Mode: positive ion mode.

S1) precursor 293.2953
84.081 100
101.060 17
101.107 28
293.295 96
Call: Composition C19H37N2+; not identified further. tR 3.2 min.
Assigned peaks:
84.081 C5H10N+
101.107 C5H13N2+
293.295 C19H37N2+ (precursor)

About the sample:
Organism or sample type: Tunicata
MS platform: 6545 Q-TOF LC/MS
Preparation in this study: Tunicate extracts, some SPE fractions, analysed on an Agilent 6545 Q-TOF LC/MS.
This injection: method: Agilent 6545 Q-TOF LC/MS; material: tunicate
Title: South African Tunicate 2018 collection in Algoa Bay
